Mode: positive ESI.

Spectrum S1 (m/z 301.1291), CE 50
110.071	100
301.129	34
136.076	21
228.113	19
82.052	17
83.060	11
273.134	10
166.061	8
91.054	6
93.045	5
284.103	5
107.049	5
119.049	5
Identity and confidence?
Likely formula C15H16N4O3 ([M+H]+, ion C15H17N4O3+). Class: Carboxylic acids and derivatives. tR 317 s.
Chance of each structure: O=C1NC(Cc2cnc[nH]2)C(=O)NC1Cc1ccc(O)cc1 as [M+H]+ (in silico) (19%); YH dipeptide, NC(Cc1ccc(O)cc1)C(=O)NC(Cc1cnc[nH]1)C(=O)O as [M+H-H2O]+ (5%); none of these (76%)
Assigned peaks: 301.129 C15H17N4O3+ (precursor); 284.103 C15H14N3O3+; 273.134 C14H17N4O2+; 228.113 C13H14N3O+; 166.061 C7H8N3O2+; 136.076 C8H10NO+; 119.049 C8H7O+; 110.071 C5H8N3+; 107.049 C7H7O+; 93.045 C5H5N2+; 91.054 C7H7+; 83.060 C4H7N2+

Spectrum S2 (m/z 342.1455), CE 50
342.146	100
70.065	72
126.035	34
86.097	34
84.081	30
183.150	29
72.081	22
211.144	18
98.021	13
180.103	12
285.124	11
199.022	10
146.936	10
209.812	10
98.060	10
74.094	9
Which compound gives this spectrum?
Likely formula C13H25N3O4S ([M+Na]+, ion C13H25N3NaO4S+). Class: Carboxylic acids and derivatives. Another ion of the same compound would help confirm this. tR 318 s.
Assigned peaks: 342.146 C13H25N3NaO4S+ (precursor); 285.124 C11H22N2NaO3S+; 211.144 C11H19N2O2+; 183.150 C10H19N2O+; 98.060 C5H8NO+; 98.021 C2H5NNaO2+; 86.097 C5H12N+; 84.081 C5H10N+; 72.081 C4H10N+; 70.065 C4H8N+

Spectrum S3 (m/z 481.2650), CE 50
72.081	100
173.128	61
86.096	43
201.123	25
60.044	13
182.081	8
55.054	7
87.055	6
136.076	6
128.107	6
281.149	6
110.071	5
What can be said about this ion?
Likely formula C23H36N4O7 ([M+H]+, ion C23H37N4O7+). Class: Polypeptides. tR 319 s.
Chance of each structure for C23H36N4O7 [M+H]+: CC(C)CC(NC(=O)C(N)CO)C(=O)NC(C(=O)NC(Cc1ccc(O)cc1)C(=O)O)C(C)C (in silico) (15%); CCC(C)C(NC(=O)C(N)CO)C(=O)NC(C(=O)NC(Cc1ccc(O)cc1)C(=O)O)C(C)C (in silico) (4%); none of these (81%)
Assigned peaks: 281.149 C14H21N2O4+; 201.123 C9H17N2O3+; 182.081 C9H12NO3+; 173.128 C8H17N2O2+; 136.076 C8H10NO+; 128.107 C7H14NO+; 110.071 C5H8N3+; 87.055 C3H7N2O+; 86.096 C5H12N+; 72.081 C4H10N+; 60.044 C2H6NO+; 55.054 C4H7+

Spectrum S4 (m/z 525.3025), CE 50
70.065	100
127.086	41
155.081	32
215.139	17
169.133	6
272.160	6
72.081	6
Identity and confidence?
Likely formula C24H40N6O7 ([M+H]+, ion C24H41N6O7+). Class: Polypeptides. tR 319 s.
Chance of each structure for C24H40N6O7 [M+H]+: CC(C)C(NC(=O)C1CCCN1C(=O)CNC(=O)C(NC(=O)C1CCCN1C(=O)CN)C(C)C)C(=O)O (in silico) (18%); none of these (82%)
Assigned peaks: 272.160 C12H22N3O4+; 215.139 C10H19N2O3+; 169.133 C9H17N2O+; 155.081 C7H11N2O2+; 127.086 C6H11N2O+; 72.081 C4H10N+; 70.065 C4H8N+

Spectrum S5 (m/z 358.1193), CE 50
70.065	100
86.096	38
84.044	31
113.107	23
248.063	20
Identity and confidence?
Likely formula C13H25N3O4S ([M+K]+, ion C13H25KN3O4S+). Class: Carboxylic acids and derivatives. Another ion of the same compound would help confirm this. tR 320 s.
Assigned peaks: 248.063 C12H17KOS+•; 113.107 C6H13N2+; 86.096 C5H12N+; 84.044 C4H6NO+; 70.065 C4H8N+

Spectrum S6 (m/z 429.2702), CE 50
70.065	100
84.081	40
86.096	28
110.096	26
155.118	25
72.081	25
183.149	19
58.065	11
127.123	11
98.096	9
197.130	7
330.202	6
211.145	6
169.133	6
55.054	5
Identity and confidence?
Likely formula C20H36N4O6 ([M+H]+, ion C20H37N4O6+). Class: Polypeptides. tR 320 s.
Assigned peaks: 330.202 C15H28N3O5+; 211.145 C11H19N2O2+; 183.149 C10H19N2O+; 169.133 C9H17N2O+; 155.118 C8H15N2O+; 127.123 C7H15N2+; 110.096 C7H12N+; 98.096 C6H12N+; 86.096 C5H12N+; 84.081 C5H10N+; 72.081 C4H10N+; 70.065 C4H8N+; 58.065 C3H8N+; 55.054 C4H7+

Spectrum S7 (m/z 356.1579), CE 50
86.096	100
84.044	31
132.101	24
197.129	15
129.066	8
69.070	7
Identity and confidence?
Likely formula C14H27N3O5 ([M+K]+, ion C14H27KN3O5+). Another ion of the same compound would help confirm this. tR 324 s.
Assigned peaks: 197.129 C10H17N2O2+; 132.101 C6H14NO2+; 129.066 C5H9N2O2+; 86.096 C5H12N+; 84.044 C4H6NO+; 69.070 C5H9+

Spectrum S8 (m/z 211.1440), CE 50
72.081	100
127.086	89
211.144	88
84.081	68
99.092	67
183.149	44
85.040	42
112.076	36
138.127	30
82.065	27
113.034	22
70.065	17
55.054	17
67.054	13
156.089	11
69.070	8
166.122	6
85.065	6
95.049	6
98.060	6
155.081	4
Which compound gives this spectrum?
Likely formula C11H18N2O2 ([M+H]+, ion C11H19N2O2+). Class: Carboxylic acids and derivatives. tR 325 s.
Assigned peaks: 211.144 C11H19N2O2+ (precursor); 183.149 C10H19N2O+; 166.122 C10H16NO+; 155.081 C7H11N2O2+; 138.127 C9H16N+; 127.086 C6H11N2O+; 113.034 C4H5N2O2+; 112.076 C6H10NO+; 99.092 C5H11N2+; 98.060 C5H8NO+; 95.049 C6H7O+; 85.065 C5H9O+; 85.040 C3H5N2O+; 84.081 C5H10N+; 82.065 C5H8N+; 72.081 C4H10N+; 70.065 C4H8N+; 69.070 C5H9+; 67.054 C5H7+; 55.054 C4H7+

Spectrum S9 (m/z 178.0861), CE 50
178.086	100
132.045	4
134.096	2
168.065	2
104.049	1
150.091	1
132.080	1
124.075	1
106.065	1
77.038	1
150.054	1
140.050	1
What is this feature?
Ion formula C10H12NO2+; adduct and structure open. tR 325 s.
Assigned peaks: 178.086 C10H12NO2+ (precursor); 150.091 C9H12NO+; 150.054 C8H8NO2+; 134.096 C9H12N+; 132.045 C8H6NO+; 124.075 C7H10NO+; 106.065 C7H8N+; 104.049 C7H6N+; 77.038 C6H5+

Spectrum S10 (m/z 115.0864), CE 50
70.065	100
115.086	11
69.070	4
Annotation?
Ion formula C5H11N2O+; adduct and structure open. Class: Carboxylic acids and derivatives. Possibly formed in the source. tR 326 s.
Assigned peaks: 115.086 C5H11N2O+ (precursor); 70.065 C4H8N+

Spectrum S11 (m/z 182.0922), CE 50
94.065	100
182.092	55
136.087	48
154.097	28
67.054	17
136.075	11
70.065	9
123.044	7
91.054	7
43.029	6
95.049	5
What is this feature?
Likely formula C8H11N3O2 ([M+H]+, ion C8H12N3O2+). Class: Diazines. tR 326 s.
Chance of each structure for C8H11N3O2 [M+H]+: 2-amino-6-propan-2-ylpyrimidine-4-carboxylic acid, CC(C)c1cc(C(=O)O)nc(N)n1 (31%); CCCc1cc(C(=O)O)nc(N)n1 (in silico) (5%); none of these (64%)
Assigned peaks: 182.092 C8H12N3O2+ (precursor); 154.097 C7H12N3O+; 136.087 C7H10N3+; 123.044 C7H7O2+; 95.049 C6H7O+; 94.065 C6H8N+; 91.054 C7H7+; 70.065 C4H8N+; 67.054 C5H7+

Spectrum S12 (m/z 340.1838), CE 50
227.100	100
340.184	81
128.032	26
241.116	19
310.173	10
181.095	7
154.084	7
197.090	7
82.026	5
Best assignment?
Likely formula C14H27N3O5 ([M+Na]+, ion C14H27N3NaO5+). tR 327 s.
Chance of each structure for C14H27N3O5 [M+Na]+: Val-Ser-Leu, CC(C)CC(NC(=O)C(CO)NC(=O)C(N)C(C)C)C(=O)O (13%); Val-Ser-Ile, CCC(C)C(NC(=O)C(CO)NC(=O)C(N)C(C)C)C(=O)O (5%); Ser-Val-Leu, CC(C)CC(NC(=O)C(NC(=O)C(N)CO)C(C)C)C(=O)O (4%); none of these (78%)
Assigned peaks: 340.184 C14H27N3NaO5+ (precursor); 310.173 C13H25N3NaO4+; 241.116 C9H18N2NaO4+; 227.100 C8H16N2NaO4+; 197.090 C7H14N2NaO3+; 181.095 C7H14N2NaO2+; 154.084 C6H13NNaO2+; 128.032 C3H7NNaO3+; 82.026 C2H5NNaO+

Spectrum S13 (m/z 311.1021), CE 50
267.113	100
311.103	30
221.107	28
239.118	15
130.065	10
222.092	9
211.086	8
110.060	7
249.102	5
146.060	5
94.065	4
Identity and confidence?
Likely formula C17H14N2O4 ([M+H]+, ion C17H15N2O4+). tR 327 s.
Assigned peaks: 311.103 C17H15N2O4+ (precursor); 267.113 C16H15N2O2+; 249.102 C16H13N2O+; 239.118 C15H15N2O+; 222.092 C15H12NO+; 221.107 C15H13N2+; 211.086 C13H11N2O+; 146.060 C9H8NO+; 130.065 C9H8N+; 110.060 C6H8NO+; 94.065 C6H8N+

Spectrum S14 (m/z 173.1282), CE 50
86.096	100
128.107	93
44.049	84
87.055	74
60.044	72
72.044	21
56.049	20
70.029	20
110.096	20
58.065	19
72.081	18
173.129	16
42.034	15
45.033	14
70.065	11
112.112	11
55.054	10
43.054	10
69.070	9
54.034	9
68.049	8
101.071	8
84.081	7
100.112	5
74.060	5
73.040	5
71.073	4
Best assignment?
Ion formula C8H17N2O2+; adduct and structure open. tR 328 s.
Assigned peaks: 173.129 C8H17N2O2+ (precursor); 128.107 C7H14NO+; 112.112 C7H14N+; 110.096 C7H12N+; 101.071 C4H9N2O+; 100.112 C6H14N+; 87.055 C3H7N2O+; 86.096 C5H12N+; 84.081 C5H10N+; 74.060 C3H8NO+; 73.040 C2H5N2O+; 72.081 C4H10N+; 72.044 C3H6NO+; 70.065 C4H8N+; 70.029 C3H4NO+; 69.070 C5H9+; 68.049 C4H6N+; 60.044 C2H6NO+; 58.065 C3H8N+; 56.049 C3H6N+; 55.054 C4H7+; 54.034 C3H4N+; 45.033 C2H5O+; 44.049 C2H6N+; 43.054 C3H7+; 42.034 C2H4N+

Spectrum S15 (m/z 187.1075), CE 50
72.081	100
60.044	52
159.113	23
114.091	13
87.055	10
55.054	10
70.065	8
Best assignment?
Ion formula C8H15N2O3+; adduct and structure open. Class: Carboxylic acids and derivatives. tR 328 s.
Assigned peaks: 159.113 C7H15N2O2+; 114.091 C6H12NO+; 87.055 C3H7N2O+; 72.081 C4H10N+; 70.065 C4H8N+; 60.044 C2H6NO+; 55.054 C4H7+

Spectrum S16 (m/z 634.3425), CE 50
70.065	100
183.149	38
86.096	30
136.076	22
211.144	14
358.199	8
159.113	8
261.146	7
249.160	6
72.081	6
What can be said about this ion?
Likely formula C31H47N5O9 ([M+H]+, ion C31H48N5O9+). Class: Polypeptides. tR 330 s.
Assigned peaks: 249.160 C14H21N2O2+; 211.144 C11H19N2O2+; 183.149 C10H19N2O+; 159.113 C7H15N2O2+; 136.076 C8H10NO+; 86.096 C5H12N+; 72.081 C4H10N+; 70.065 C4H8N+

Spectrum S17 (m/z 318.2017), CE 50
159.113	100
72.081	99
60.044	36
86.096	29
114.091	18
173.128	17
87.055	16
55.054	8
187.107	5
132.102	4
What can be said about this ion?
Likely formula C14H27N3O5 ([M+H]+, ion C14H28N3O5+). Class: Carboxylic acids and derivatives. tR 330 s.
Chance of each structure for C14H27N3O5 [M+H]+: Ser-Val-Leu, CC(C)CC(NC(=O)C(NC(=O)C(N)CO)C(C)C)C(=O)O (12%); Ser-Leu-Val, CC(C)CC(NC(=O)C(N)CO)C(=O)NC(C(=O)O)C(C)C (6%); Ser-Val-Ile, CCC(C)C(NC(=O)C(NC(=O)C(N)CO)C(C)C)C(=O)O (4%); none of these (78%)
Assigned peaks: 187.107 C8H15N2O3+; 173.128 C8H17N2O2+; 159.113 C7H15N2O2+; 132.102 C6H14NO2+; 114.091 C6H12NO+; 87.055 C3H7N2O+; 86.096 C5H12N+; 72.081 C4H10N+; 60.044 C2H6NO+; 55.054 C4H7+

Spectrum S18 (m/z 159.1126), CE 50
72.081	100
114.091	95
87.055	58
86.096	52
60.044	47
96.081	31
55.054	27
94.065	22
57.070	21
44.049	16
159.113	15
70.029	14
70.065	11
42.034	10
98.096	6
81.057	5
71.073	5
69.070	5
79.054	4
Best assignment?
Ion formula C7H15N2O2+; adduct and structure open. Class: Carboxylic acids and derivatives. tR 330 s.
Assigned peaks: 159.113 C7H15N2O2+ (precursor); 114.091 C6H12NO+; 98.096 C6H12N+; 96.081 C6H10N+; 94.065 C6H8N+; 87.055 C3H7N2O+; 86.096 C5H12N+; 79.054 C6H7+; 72.081 C4H10N+; 70.065 C4H8N+; 70.029 C3H4NO+; 69.070 C5H9+; 60.044 C2H6NO+; 57.070 C4H9+; 55.054 C4H7+; 44.049 C2H6N+; 42.034 C2H4N+

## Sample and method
Species: Escherichia coli
Mass spectrometer: Thermo Orbitrap Exploris 240
Material: culture supernatant
Time: 4 h
Strain: clinical isolate
Treatment: untreated growth control
Study: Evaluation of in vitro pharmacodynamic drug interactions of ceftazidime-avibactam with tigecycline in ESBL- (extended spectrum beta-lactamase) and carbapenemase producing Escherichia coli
